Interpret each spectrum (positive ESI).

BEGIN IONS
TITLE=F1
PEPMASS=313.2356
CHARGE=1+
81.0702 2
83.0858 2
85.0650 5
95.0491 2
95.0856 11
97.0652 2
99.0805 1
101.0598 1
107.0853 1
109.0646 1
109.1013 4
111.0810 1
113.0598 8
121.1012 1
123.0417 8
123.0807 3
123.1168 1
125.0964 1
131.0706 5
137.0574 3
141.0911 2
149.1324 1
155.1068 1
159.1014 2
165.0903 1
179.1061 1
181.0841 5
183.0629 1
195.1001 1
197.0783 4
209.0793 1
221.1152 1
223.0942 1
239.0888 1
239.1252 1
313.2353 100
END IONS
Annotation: C16H34NaO4+; most likely C16H34O4 as [M+Na]+. No structure assigned. Class: Organooxygen compounds. Another ion of the same compound would help confirm this. Confidence 0.90. Retention time: 10.4 min.
Annotated peaks: m/z 81.0702 C6H9+ | m/z 83.0858 C6H11+ | m/z 85.0650 C5H9O+ | m/z 95.0491 C6H7O+ | m/z 95.0856 C7H11+ | m/z 97.0652 C6H9O+ | m/z 99.0805 C6H11O+ | m/z 101.0598 C5H9O2+ | m/z 107.0853 C8H11+ | m/z 109.0646 C7H9O+ | m/z 109.1013 C8H13+ | m/z 111.0810 C7H11O+ | m/z 113.0598 C6H9O2+ | m/z 121.1012 C9H13+ | m/z 123.1168 C9H15+ | m/z 125.0964 C8H13O+ | m/z 131.0706 C6H11O3+ | m/z 141.0911 C8H13O2+ | m/z 149.1324 C11H17+ | m/z 155.1068 C9H15O2+ | m/z 159.1014 C8H15O3+ | m/z 313.2353 C16H34NaO4+ precursor

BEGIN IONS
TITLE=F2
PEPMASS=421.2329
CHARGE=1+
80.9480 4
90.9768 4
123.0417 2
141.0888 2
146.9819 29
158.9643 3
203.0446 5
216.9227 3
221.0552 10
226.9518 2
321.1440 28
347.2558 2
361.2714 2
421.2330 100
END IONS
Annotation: C18H39NaO7P+; most likely C18H39O7P as [M+Na]+. No structure assigned. Class: Organic phosphoric acids and derivatives. Confidence 0.98. Retention time: 10.5 min.
Annotated peaks: m/z 141.0888 C6H14NaO2+ | m/z 146.9819 C2H5NaO4P+ | m/z 203.0446 C6H13NaO4P+ | m/z 221.0552 C6H15NaO5P+ | m/z 321.1440 C12H27NaO6P+ | m/z 421.2330 C18H39NaO7P+ precursor
Ranked candidates for C18H39O7P [M+Na]+: 0.17 Tri(butoxyethyl)phosphate, CCCCOCCOP(=O)(OCCOCCCC)OCCOCCCC | 0.83 none of these

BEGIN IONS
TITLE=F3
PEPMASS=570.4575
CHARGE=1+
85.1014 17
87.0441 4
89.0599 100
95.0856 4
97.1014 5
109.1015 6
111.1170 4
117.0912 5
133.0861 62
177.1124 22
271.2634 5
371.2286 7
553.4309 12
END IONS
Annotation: Level 3: related to the [M+NH4]+ ion of Polidocanol, CCCCCCCCCCCCOCCOCCOCCOCCOCCOCCOCCOCCOCCO, with -CH2O (-30.0106 Da). (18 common, 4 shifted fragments) Likely C29H60O9, observed as [M+NH4]+. The link is tentative. Retention time: 11.1 min.
Annotated peaks: m/z 85.1014 C6H13+ | m/z 87.0441 C4H7O2+ | m/z 89.0599 C4H9O2+ | m/z 97.1014 C7H13+ | m/z 111.1170 C8H15+ | m/z 117.0912 C6H13O2+ | m/z 133.0861 C6H13O3+ | m/z 177.1124 C8H17O4+ | m/z 271.2634 C17H35O2+ | m/z 371.2286 C16H35O9+ | m/z 553.4309 C29H61O9+

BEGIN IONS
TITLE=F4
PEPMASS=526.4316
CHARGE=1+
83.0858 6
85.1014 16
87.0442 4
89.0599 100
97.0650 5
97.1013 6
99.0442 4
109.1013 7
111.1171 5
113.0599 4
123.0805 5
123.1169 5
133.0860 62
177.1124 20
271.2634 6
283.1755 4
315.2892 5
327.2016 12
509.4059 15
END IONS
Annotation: C27H60NO8+; most likely C27H56O8 as [M+NH4]+. No structure assigned. Class: Organooxygen compounds. Confidence 0.94. Retention time: 11.1 min.
Annotated peaks: m/z 83.0858 C6H11+ | m/z 85.1014 C6H13+ | m/z 87.0442 C4H7O2+ | m/z 97.0650 C6H9O+ | m/z 97.1013 C7H13+ | m/z 99.0442 C5H7O2+ | m/z 109.1013 C8H13+ | m/z 111.1171 C8H15+ | m/z 113.0599 C6H9O2+ | m/z 123.1169 C9H15+ | m/z 271.2634 C17H35O2+ | m/z 283.1755 C12H27O7+ | m/z 327.2016 C14H31O8+ | m/z 509.4059 C27H57O8+
Ranked candidates for C27H56O8 [M+NH4]+: 0.19 CCCCCCCCCCCCCOCCOCCOCCOCCOCCOCCOCCO | 0.10 CCCCCCCCCCCC(C)OCCOCCOCCOCCOCCOCCOCCO (in silico) | 0.71 none of these

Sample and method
Organism listed for the study: Coral
Mass spectrometer: Q Exactive
Project: Coral Organelles
